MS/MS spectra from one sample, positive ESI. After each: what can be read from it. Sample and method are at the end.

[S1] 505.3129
peak 81.070 / 9 C6H9+
peak 85.065 / 4 C5H9O+
peak 93.070 / 8 C7H9+
peak 95.049 / 7 C6H7O+
peak 95.085 / 13 C7H11+
peak 107.085 / 9 C8H11+
peak 109.065 / 4 C7H9O+
peak 109.101 / 11 C8H13+
peak 111.080 / 7 C7H11O+
peak 119.085 / 9 C9H11+
peak 121.101 / 10
peak 123.117 / 7 C9H15+
peak 133.101 / 7
peak 145.101 / 9
peak 147.116 / 6 C11H15+
peak 149.096 / 4 C10H13O+
peak 157.100 / 4 C12H13+
peak 159.116 / 9 C12H15+
peak 171.116 / 4 C13H15+
peak 175.111 / 6 C12H15O+
peak 197.132 / 7 C15H17+
peak 505.316 / 100 precursor
ID: C29H45O7+ fits the precursor and fragments; [M+H]+ of C29H44O7. Structure not assigned. Observed at 614 s.

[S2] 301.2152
peak 81.070 / 6 C6H9+
peak 95.085 / 6 C7H11+
peak 105.070 / 19 C8H9+
peak 107.085 / 7 C8H11+
peak 109.101 / 10 C8H13+
peak 119.049 / 10 C8H7O+
peak 119.085 / 31 C9H11+
peak 127.111 / 25 C8H15O+
peak 131.085 / 6 C10H11+
peak 143.085 / 11 C11H11+
peak 145.101 / 19
peak 155.106 / 8 C9H15O2+
peak 157.101 / 13 C12H13+
peak 159.117 / 6 C12H15+
peak 171.116 / 7 C13H15+
peak 185.132 / 10 C14H17+
peak 197.132 / 100 C15H17+
peak 215.143 / 39 C15H19O+ loss of C5H10O
peak 229.141 / 14
peak 265.194 / 11 C20H25+ loss of 2 H2O
peak 283.204 / 12 C20H27O+ loss of H2O
peak 301.213 / 18 precursor
ID: Best ion formula, uncertain: C20H29O2+. Confidence 0.82. Observed at 620 s.

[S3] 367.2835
peak 81.070 / 13 C6H9+
peak 85.101 / 100 C6H13+
peak 95.085 / 22 C7H11+
peak 105.070 / 14 C8H9+
peak 107.085 / 22 C8H11+
peak 109.101 / 24 C8H13+
peak 119.085 / 29 C9H11+
peak 121.101 / 16
peak 133.101 / 19
peak 145.101 / 19
peak 157.101 / 13 C12H13+
peak 159.116 / 16 C12H15+
peak 161.132 / 12 C12H17+
peak 173.132 / 18 C13H17+
peak 175.148 / 25 C13H19+
peak 185.132 / 12 C14H17+
peak 187.148 / 18 C14H19+
peak 222.157 / 22
peak 254.182 / 27
peak 301.251 / 27 C21H33O+ loss of CH6O3
peak 313.251 / 17 C22H33O+ loss of 3 H2O
peak 331.262 / 20 C22H35O2+ loss of 2 H2O
ID: Composition C22H39O4+; not identified further. Confidence 1.00. Observed at 612 s.

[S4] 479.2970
peak 81.070 / 26 C6H9+
peak 83.049 / 42 C5H7O+
peak 93.070 / 23 C7H9+
peak 95.085 / 14 C7H11+
peak 105.070 / 15 C8H9+
peak 107.085 / 21 C8H11+
peak 109.064 / 16 C7H9O+
peak 109.101 / 100 C8H13+
peak 121.101 / 20
peak 123.116 / 24 C9H15+
peak 133.064 / 14 C9H9O+
peak 145.101 / 38
peak 147.080 / 13 C10H11O+
peak 151.111 / 21 C10H15O+
peak 159.116 / 22 C12H15+
peak 187.111 / 15 C13H15O+
peak 193.158 / 49 C13H21O+
peak 201.127 / 13 C14H17O+
peak 205.122 / 20 C13H17O2+
peak 229.122 / 17 C15H17O2+
peak 393.226 / 13 C22H33O6+ loss of C5H10O
peak 479.298 / 32 precursor
ID: Composition C27H43O7+; not identified further. Confidence 1.00. Observed at 615 s.

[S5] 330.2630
peak 81.070 / 5 C6H9+
peak 83.086 / 2
peak 95.085 / 9 C7H11+
peak 97.064 / 6 C6H9O+
peak 109.101 / 21 C8H13+
peak 119.085 / 3
peak 123.116 / 17 C9H15+
peak 137.096 / 20 C9H13O+
peak 141.127 / 100 C9H17O+
peak 155.106 / 83 C9H15O2+
peak 277.215 / 3
peak 295.225 / 6 C18H31O3+ loss of H2O + NH3
peak 313.179 / 3
ID: Likely formula C18H32O4 ([M+NH4]+, ion C18H36NO4+). Likely class: Fatty Acyls. Confidence 0.99. Observed at 598 s.

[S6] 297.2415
peak 81.070 / 26 C6H9+
peak 83.085 / 16 C6H11+
peak 93.070 / 13 C7H9+
peak 95.085 / 40 C7H11+
peak 107.085 / 27 C8H11+
peak 109.101 / 82 C8H13+
peak 111.080 / 16 C7H11O+
peak 121.101 / 27
peak 123.116 / 36 C9H15+
peak 135.116 / 17 C10H15+
peak 137.096 / 35 C9H13O+
peak 137.132 / 13 C10H17+
peak 139.111 / 17 C9H15O+
peak 149.132 / 41 C11H17+
peak 173.132 / 12
peak 203.179 / 14 C15H23+ loss of C3H10O3
peak 233.226 / 21 C17H29+ loss of CH2O2 + H2O
peak 241.135 / 19
peak 243.210 / 12 C18H27+ loss of 3 H2O
peak 251.179 / 13
peak 261.220 / 18 C18H29O+ loss of 2 H2O
peak 279.231 / 100 C18H31O2+ loss of H2O
ID: Composition C18H33O3+; not identified further. Confidence 1.00. Observed at 613 s.

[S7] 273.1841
peak 85.028 / 41 C4H5O2+
peak 95.085 / 8 C7H11+
peak 105.070 / 6 C8H9+
peak 107.085 / 9 C8H11+
peak 109.101 / 7 C8H13+
peak 119.085 / 10 C9H11+
peak 121.101 / 13
peak 133.101 / 17
peak 145.101 / 8
peak 147.116 / 9 C11H15+
peak 151.075 / 21 C9H11O2+
peak 159.116 / 10 C12H15+
peak 171.116 / 11 C13H15+
peak 187.147 / 23 C14H19+ loss of C4H6O2
peak 189.127 / 9 C13H17O+ loss of C5H8O
peak 189.163 / 38 C14H21+ loss of C4H4O2
peak 213.163 / 6 C16H21+ loss of C2H4O2
peak 215.143 / 12 C15H19O+ loss of C3H6O
peak 230.247 / 13
peak 232.145 / 6 C15H20O2+•
peak 255.174 / 8 C18H23O+ loss of H2O
peak 273.184 / 100 precursor
ID: Composition C18H25O2+; not identified further. Confidence 0.99. Observed at 605 s.

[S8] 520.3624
peak 79.054 / 4 C6H7+
peak 81.070 / 6 C6H9+
peak 91.054 / 6 C7H7+
peak 93.070 / 7 C7H9+
peak 95.085 / 7 C7H11+
peak 104.107 / 6
peak 105.070 / 5 C8H9+
peak 107.085 / 7 C8H11+
peak 109.101 / 5 C8H13+
peak 118.050 / 11 C4H8NO3+
peak 119.085 / 7 C9H11+
peak 121.101 / 5
peak 124.075 / 5 C7H10NO+
peak 133.101 / 5
peak 135.117 / 4 C10H15+
peak 144.101 / 5 C7H14NO2+
peak 159.117 / 4 C12H15+
peak 161.096 / 3 C11H13O+
peak 164.107 / 4 C10H14NO+
peak 184.072 / 8
peak 236.149 / 11 C10H22NO5+
peak 520.362 / 100 precursor
ID: LDGTS 20:5, C30H49NO6, [M+H]+; lyso-DGTS or lyso-DGTA betaine lipid by its class-specific fragments. The chain is known only by its carbons and double bonds. Observed at 603 s.

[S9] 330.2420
peak 81.070 / 43 C6H9+
peak 93.070 / 30 C7H9+
peak 95.085 / 33 C7H11+
peak 105.070 / 20 C8H9+
peak 107.085 / 20 C8H11+
peak 109.101 / 20 C8H13+
peak 112.075 / 57 C6H10NO+
peak 119.085 / 29 C9H11+
peak 121.101 / 42
peak 123.044 / 26 C7H7O2+
peak 133.101 / 27
peak 140.070 / 54 C7H10NO2+
peak 149.096 / 34 C10H13O+
peak 161.095 / 27 C11H13O+
peak 163.111 / 20 C11H15O+
peak 175.148 / 68 C13H19+
peak 206.117 / 27 C12H16NO2+
peak 217.158 / 22 C15H21O+
peak 285.220 / 20 C20H29O+ loss of CH3NO
peak 295.228 / 23 C21H29N+•
peak 313.216 / 21 C21H29O2+ loss of NH3
peak 330.242 / 100 precursor
ID: Composition C21H32NO2+; not identified further. Likely class: Prenol lipids. Confidence 0.99. Observed at 602 s.

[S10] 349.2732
peak 81.070 / 70 C6H9+
peak 93.070 / 58 C7H9+
peak 95.085 / 100 C7H11+
peak 105.070 / 49 C8H9+
peak 107.085 / 71 C8H11+
peak 109.101 / 89 C8H13+
peak 119.085 / 70 C9H11+
peak 121.101 / 60
peak 131.085 / 47 C10H11+
peak 133.101 / 60
peak 145.101 / 63
peak 147.116 / 48 C11H15+
peak 149.096 / 43 C10H13O+
peak 157.101 / 48 C12H13+
peak 159.116 / 67 C12H15+
peak 161.132 / 46 C12H17+
peak 173.132 / 67 C13H17+
peak 185.132 / 56 C14H17+
peak 313.215 / 48
peak 317.211 / 43
peak 331.226 / 51
peak 331.262 / 66 C22H35O2+ loss of H2O
ID: Composition C22H37O3+; not identified further. Confidence 1.00. Observed at 606 s.

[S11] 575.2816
peak 81.070 / 2 C6H9+
peak 83.049 / 2 C5H7O+
peak 95.085 / 3 C7H11+
peak 105.069 / 1 C8H9+
peak 107.085 / 1 C8H11+
peak 109.101 / 1 C8H13+
peak 159.116 / 1 C12H15+
peak 221.115 / 1 C11H18NaO3+
peak 233.041 / 17 C10H10NaO5+
peak 240.238 / 1
peak 251.052 / 15 C10H12NaO6+
peak 313.273 / 3 C19H37O3+
peak 314.275 / 8
peak 329.207 / 2 C19H30NaO3+
peak 332.286 / 1
peak 347.219 / 9 C19H32NaO4+
peak 413.154 / 2 C21H26NaO7+
peak 431.166 / 4 C21H28NaO8+
peak 449.177 / 10 C21H30NaO9+
peak 539.254 / 3
peak 557.269 / 10 C29H42NaO9+ loss of H2O
peak 575.280 / 100 precursor
ID: Likely formula C29H44O10 ([M+Na]+, ion C29H44NaO10+). Confidence 0.95. Observed at 620 s.

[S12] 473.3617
peak 81.070 / 7 C6H9+
peak 83.085 / 4 C6H11+
peak 93.070 / 6 C7H9+
peak 95.085 / 8 C7H11+
peak 97.101 / 6 C7H13+
peak 105.069 / 5 C8H9+
peak 107.085 / 10 C8H11+
peak 109.101 / 9 C8H13+
peak 119.085 / 5 C9H11+
peak 121.101 / 7
peak 123.116 / 5 C9H15+
peak 133.101 / 4
peak 135.116 / 6 C10H15+
peak 145.101 / 4
peak 147.116 / 5 C11H15+
peak 151.075 / 4 C9H11O2+
peak 157.101 / 4 C12H13+
peak 159.117 / 4 C12H15+
peak 175.112 / 4 C12H15O+
peak 277.179 / 22 C17H25O3+
peak 455.351 / 8 C30H47O3+ loss of H2O
peak 473.362 / 100 precursor
ID: Composition C30H49O4+; not identified further. Confidence 1.00. Observed at 614 s.

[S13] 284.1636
peak 81.070 / 5 C6H9+
peak 83.085 / 4 C6H11+
peak 93.070 / 3 C7H9+
peak 95.085 / 6 C7H11+
peak 105.069 / 3 C8H9+
peak 107.085 / 3 C8H11+
peak 109.101 / 5 C8H13+
peak 119.085 / 3 C9H11+
peak 121.101 / 4
peak 147.116 / 3 C11H15+
peak 227.131 / 3
peak 228.137 / 13 C15H18NO+ loss of C3H4O
peak 231.137 / 3 C15H19O2+ loss of C3H3N
peak 231.210 / 4
peak 236.107 / 4 C16H14NO+ loss of C2H8O
peak 237.115 / 3
peak 243.135 / 5
peak 249.220 / 6
peak 266.153 / 49 C18H20NO+ loss of H2O
peak 266.218 / 6
peak 266.247 / 5
peak 284.164 / 100 precursor
ID: Likely formula C18H21NO2 ([M+H]+, ion C18H22NO2+). Confidence 0.78. Observed at 616 s.

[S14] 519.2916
peak 113.021 / 1
peak 151.072 / 1
peak 259.166 / 1 C15H24NaO2+
peak 265.104 / 1 C12H18NaO5+
peak 277.176 / 1
peak 285.145 / 1 C16H22NaO3+
peak 291.119 / 2 C14H20NaO5+
peak 303.155 / 8 C16H24NaO4+
peak 325.175 / 1 C19H26NaO3+
peak 367.259 / 1 C23H36NaO2+
peak 375.177 / 2 C19H28NaO6+
peak 393.188 / 7
peak 393.238 / 1
peak 411.249 / 4 C24H36NaO4+
peak 415.208 / 1 C22H32NaO6+
peak 429.260 / 15 C24H38NaO5+ loss of C3H6O3
peak 483.270 / 1
peak 501.281 / 11 C27H42NaO7+ loss of H2O
peak 519.291 / 100 precursor
ID: Likely formula C27H44O8 ([M+Na]+, ion C27H44NaO8+). Confidence 0.98. Observed at 616 s.

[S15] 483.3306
peak 79.054 / 24 C6H7+
peak 81.070 / 30 C6H9+
peak 83.049 / 44 C5H7O+
peak 93.070 / 28 C7H9+
peak 95.085 / 40 C7H11+
peak 107.085 / 28 C8H11+
peak 109.101 / 26 C8H13+
peak 119.085 / 21 C9H11+
peak 121.101 / 34
peak 125.059 / 100 C7H9O2+
peak 133.101 / 34
peak 135.116 / 47 C10H15+
peak 143.070 / 58 C7H11O3+
peak 145.101 / 31
peak 147.116 / 27 C11H15+
peak 159.116 / 24 C12H15+
peak 173.132 / 26 C13H17+
peak 175.148 / 24 C13H19+
peak 199.147 / 22 C15H19+
peak 429.298 / 31 C27H41O4+ loss of 3 H2O
peak 447.306 / 41
peak 465.320 / 71 C27H45O6+ loss of H2O
ID: Composition C27H47O7+; not identified further. Confidence 0.99. Observed at 608 s.

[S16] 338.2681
peak 99.080 / 24 C6H11O+
peak 105.070 / 23 C8H9+
peak 107.085 / 15 C8H11+
peak 109.101 / 18 C8H13+
peak 113.096 / 20 C7H13O+
peak 119.085 / 66 C9H11+
peak 125.096 / 88 C8H13O+
peak 127.111 / 20 C8H15O+
peak 133.101 / 17
peak 145.101 / 100
peak 157.101 / 17 C12H13+
peak 159.117 / 23 C12H15+
peak 183.116 / 26 C14H15+
peak 187.148 / 45
peak 193.158 / 29 C13H21O+
peak 199.147 / 52
peak 211.148 / 18
peak 267.210 / 27 C20H27+ loss of H9NO3
peak 285.220 / 90 C20H29O+ loss of 2 H2O + NH3
peak 303.194 / 16
peak 303.230 / 99 C20H31O2+ loss of H2O + NH3
peak 321.205 / 17
ID: Likely formula C20H32O3 ([M+NH4]+, ion C20H36NO3+). Confidence 0.98. Observed at 598 s.

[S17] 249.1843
peak 81.070 / 7 C6H9+
peak 93.070 / 7 C7H9+
peak 95.085 / 10 C7H11+
peak 105.069 / 8 C8H9+
peak 107.085 / 10 C8H11+
peak 119.085 / 10 C9H11+
peak 121.101 / 7
peak 123.080 / 6 C8H11O+
peak 133.101 / 12
peak 147.116 / 10 C11H15+
peak 157.101 / 6
peak 161.096 / 8 C11H13O+ loss of C5H12O
peak 161.132 / 8 C12H17+ loss of C4H8O2
peak 171.116 / 7 C13H15+ loss of C3H10O2
peak 175.111 / 14 C12H15O+ loss of C4H10O
peak 189.127 / 8 C13H17O+ loss of C3H8O
peak 189.164 / 10 C14H21+ loss of C2H4O2
peak 191.142 / 6 C13H19O+ loss of C3H6O
peak 193.122 / 31 C12H17O2+ loss of C4H8
peak 203.179 / 6 C15H23+ loss of CH2O2
peak 231.173 / 9 C16H23O+ loss of H2O
peak 249.184 / 100 precursor
ID: Composition C16H25O2+; not identified further. Confidence 1.00. Observed at 618 s.

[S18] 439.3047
peak 81.070 / 27 C6H9+
peak 83.049 / 12 C5H7O+
peak 93.070 / 17 C7H9+
peak 95.049 / 46 C6H7O+
peak 95.085 / 22 C7H11+
peak 105.070 / 13 C8H9+
peak 107.085 / 21 C8H11+
peak 109.065 / 18 C7H9O+
peak 109.101 / 100 C8H13+
peak 119.085 / 12 C9H11+
peak 121.101 / 15
peak 123.116 / 16 C9H15+
peak 133.101 / 11
peak 135.117 / 14 C10H15+
peak 137.059 / 23 C8H9O2+
peak 141.091 / 14 C8H13O2+
peak 145.101 / 13
peak 151.112 / 11 C10H15O+
peak 157.101 / 10 C12H13+
peak 159.116 / 19 C12H15+
peak 169.086 / 42 C9H13O3+
peak 193.158 / 16 C13H21O+
ID: Likely formula C25H42O6 ([M+H]+, ion C25H43O6+). Confidence 0.94. Observed at 614 s.

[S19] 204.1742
peak 106.065 / 100 C7H8N+ loss of C7H14
peak 186.135 / 5
peak 204.174 / 42 precursor
ID: Composition C14H22N+; not identified further. Confidence 1.00. Observed at 622 s.

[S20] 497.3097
peak 81.070 / 19 C6H9+
peak 83.049 / 37 C5H7O+
peak 93.070 / 20 C7H9+
peak 107.085 / 18 C8H11+
peak 109.064 / 16 C7H9O+
peak 109.101 / 100 C8H13+
peak 121.101 / 16
peak 123.116 / 20 C9H15+
peak 145.101 / 33
peak 147.080 / 17 C10H11O+
peak 151.111 / 23 C10H15O+
peak 159.116 / 22 C12H15+
peak 187.111 / 17 C13H15O+
peak 193.158 / 46 C13H21O+
peak 201.127 / 16 C14H17O+
peak 205.122 / 24 C13H17O2+
peak 229.122 / 23 C15H17O2+
peak 247.132 / 19 C15H19O3+
peak 285.184 / 20
peak 303.194 / 26 C19H27O3+
peak 393.226 / 51 C22H33O6+
peak 461.288 / 50 C27H41O6+ loss of 2 H2O
ID: Composition C27H45O8+; not identified further. Confidence 0.98. Observed at 616 s.
